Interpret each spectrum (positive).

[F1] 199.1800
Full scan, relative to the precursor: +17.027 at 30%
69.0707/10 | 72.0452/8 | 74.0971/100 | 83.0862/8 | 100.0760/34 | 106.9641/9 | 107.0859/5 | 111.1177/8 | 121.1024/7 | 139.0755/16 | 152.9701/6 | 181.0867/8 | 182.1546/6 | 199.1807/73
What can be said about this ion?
Likely formula C11H22N2O ([M+H]+, ion C11H23N2O+). Likely class: Organic carbonic acids and derivatives. Confidence 0.91. It comes off at 511 s. Collision energy 30.
Structure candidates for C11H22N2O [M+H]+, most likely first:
- 3-cyclohexyl-1,1-diethylurea, CCN(CC)C(=O)NC1CCCCC1 (0.42)
- 3-(cyclopentylmethyl)-1,1-diethylurea, CCN(CC)C(=O)NCC1CCCC1 (0.06)
- other (0.52)
Assigned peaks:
- m/z 199.1807 C11H23N2O+ (precursor)
- m/z 182.1546 C11H20NO+
- m/z 121.1024 C9H13+
- m/z 111.1177 C8H15+
- m/z 107.0859 C8H11+
- m/z 100.0760 C5H10NO+
- m/z 83.0862 C6H11+
- m/z 74.0971 C4H12N+
- m/z 72.0452 C3H6NO+
- m/z 69.0707 C5H9+

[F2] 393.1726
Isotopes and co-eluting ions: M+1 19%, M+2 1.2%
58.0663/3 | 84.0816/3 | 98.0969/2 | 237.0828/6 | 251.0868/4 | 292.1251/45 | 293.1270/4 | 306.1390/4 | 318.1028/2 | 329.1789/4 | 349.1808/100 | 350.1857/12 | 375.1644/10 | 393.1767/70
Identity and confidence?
Neutral formula C19H22F2N4O3 ([M+H]+); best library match Sparfloxacin, SMILES CC1CN(c2c(F)c(N)c3c(=O)c(C(=O)O)cn(C4CC4)c3c2F)CC(C)N1. Class: Quinolines and derivatives. It comes off at 514 s. Collision energy 30.
Assigned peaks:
- m/z 393.1767 C19H23F2N4O3+ (precursor)
- m/z 375.1644 C19H21F2N4O2+
- m/z 292.1251 C18H15FN3+
- m/z 251.0868 C17H12FO+
- m/z 98.0969 C6H12N+
- m/z 84.0816 C5H10N+
- m/z 58.0663 C3H8N+

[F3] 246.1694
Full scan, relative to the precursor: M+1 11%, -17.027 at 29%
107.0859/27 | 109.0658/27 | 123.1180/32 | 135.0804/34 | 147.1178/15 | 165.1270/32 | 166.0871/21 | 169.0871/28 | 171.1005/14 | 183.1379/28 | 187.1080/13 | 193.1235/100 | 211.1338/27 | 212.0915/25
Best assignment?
Composition C12H24NO4+; not identified further. Confidence 1.00. It comes off at 519 s. Collision energy 30.
Assigned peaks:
- m/z 211.1338 C12H19O3+
- m/z 193.1235 C12H17O2+
- m/z 183.1379 C11H19O2+
- m/z 169.0871 C9H13O3+
- m/z 166.0871 C9H12NO2+
- m/z 165.1270 C11H17O+
- m/z 147.1178 C11H15+
- m/z 135.0804 C9H11O+
- m/z 123.1180 C9H15+
- m/z 109.0658 C7H9O+
- m/z 107.0859 C8H11+

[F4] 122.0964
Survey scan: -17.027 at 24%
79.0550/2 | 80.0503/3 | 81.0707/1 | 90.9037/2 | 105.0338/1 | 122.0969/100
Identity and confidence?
Composition C8H12N+; not identified further. Confidence 0.92. It comes off at 523 s. Collision energy 30.
Assigned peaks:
- m/z 122.0969 C8H12N+ (precursor)
- m/z 81.0707 C6H9+
- m/z 80.0503 C5H6N+
- m/z 79.0550 C6H7+

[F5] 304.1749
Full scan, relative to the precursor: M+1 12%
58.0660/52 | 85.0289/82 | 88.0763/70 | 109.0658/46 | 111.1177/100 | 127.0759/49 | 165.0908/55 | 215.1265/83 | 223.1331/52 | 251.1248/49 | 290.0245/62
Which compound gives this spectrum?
Composition C14H26NO6+; not identified further. Confidence 0.93. It comes off at 523 s. Collision energy 30.
Assigned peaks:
- m/z 223.1331 C13H19O3+
- m/z 165.0908 C10H13O2+
- m/z 127.0759 C7H11O2+
- m/z 111.1177 C8H15+
- m/z 109.0658 C7H9O+
- m/z 85.0289 C4H5O2+

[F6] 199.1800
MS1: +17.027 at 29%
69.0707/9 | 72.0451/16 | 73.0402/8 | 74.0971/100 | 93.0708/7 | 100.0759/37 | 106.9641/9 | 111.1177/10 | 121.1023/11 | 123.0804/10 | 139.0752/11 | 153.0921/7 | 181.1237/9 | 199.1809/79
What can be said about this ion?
Likely formula C11H22N2O ([M+H]+, ion C11H23N2O+). Likely class: Organic carbonic acids and derivatives. Confidence 0.92. It comes off at 523 s. Collision energy 30.
Structure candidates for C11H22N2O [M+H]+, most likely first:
- 3-cyclohexyl-1,1-diethylurea, CCN(CC)C(=O)NC1CCCCC1 (0.16)
- other (0.84)
Assigned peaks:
- m/z 199.1809 C11H23N2O+ (precursor)
- m/z 121.1023 C9H13+
- m/z 111.1177 C8H15+
- m/z 100.0759 C5H10NO+
- m/z 93.0708 C7H9+
- m/z 74.0971 C4H12N+
- m/z 73.0402 C2H5N2O+
- m/z 72.0451 C3H6NO+
- m/z 69.0707 C5H9+

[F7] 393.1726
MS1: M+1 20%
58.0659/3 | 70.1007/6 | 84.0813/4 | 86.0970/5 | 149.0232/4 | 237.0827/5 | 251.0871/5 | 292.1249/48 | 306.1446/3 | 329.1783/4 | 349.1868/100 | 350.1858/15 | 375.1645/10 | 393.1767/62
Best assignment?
C19H22F2N4O3, seen as [M+H]+. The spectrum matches Sparfloxacin, CC1CN(c2c(F)c(N)c3c(=O)c(C(=O)O)cn(C4CC4)c3c2F)CC(C)N1 (MSI level 2). It comes off at 526 s. Collision energy 30.
Assigned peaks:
- m/z 393.1767 C19H23F2N4O3+ (precursor)
- m/z 375.1645 C19H21F2N4O2+
- m/z 329.1783 C18H22FN4O+
- m/z 292.1249 C18H15FN3+
- m/z 251.0871 C17H12FO+
- m/z 84.0813 C5H10N+
- m/z 58.0659 C3H8N+

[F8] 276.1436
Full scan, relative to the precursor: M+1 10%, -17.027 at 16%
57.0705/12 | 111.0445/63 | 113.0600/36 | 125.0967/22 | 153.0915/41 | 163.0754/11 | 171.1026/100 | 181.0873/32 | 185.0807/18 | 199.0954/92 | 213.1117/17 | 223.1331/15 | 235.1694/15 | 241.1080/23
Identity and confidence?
Likely formula C12H18O6 ([M+NH4]+, ion C12H22NO6+). Confidence 0.99. It comes off at 530 s. Collision energy 30.
Assigned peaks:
- m/z 241.1080 C12H17O5+
- m/z 185.0807 C9H13O4+
- m/z 181.0873 C10H13O3+
- m/z 171.1026 C9H15O3+
- m/z 163.0754 C10H11O2+
- m/z 153.0915 C9H13O2+
- m/z 125.0967 C8H13O+
- m/z 113.0600 C6H9O2+
- m/z 111.0445 C6H7O2+
- m/z 57.0705 C4H9+

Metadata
Source: Homo sapiens
Acquired on: Agilent 6545 QTOF
This injection: extract: 80% methanol; material: breast cancer cells; strain: MDA-MB-231; genotype: KDM2B knockdown (shKDM2B); chromatography: Reversed phase; Agilent InfityLab Poroshell 120 SB-C18 (100 x 2.1mm, 2.7um)
Dataset: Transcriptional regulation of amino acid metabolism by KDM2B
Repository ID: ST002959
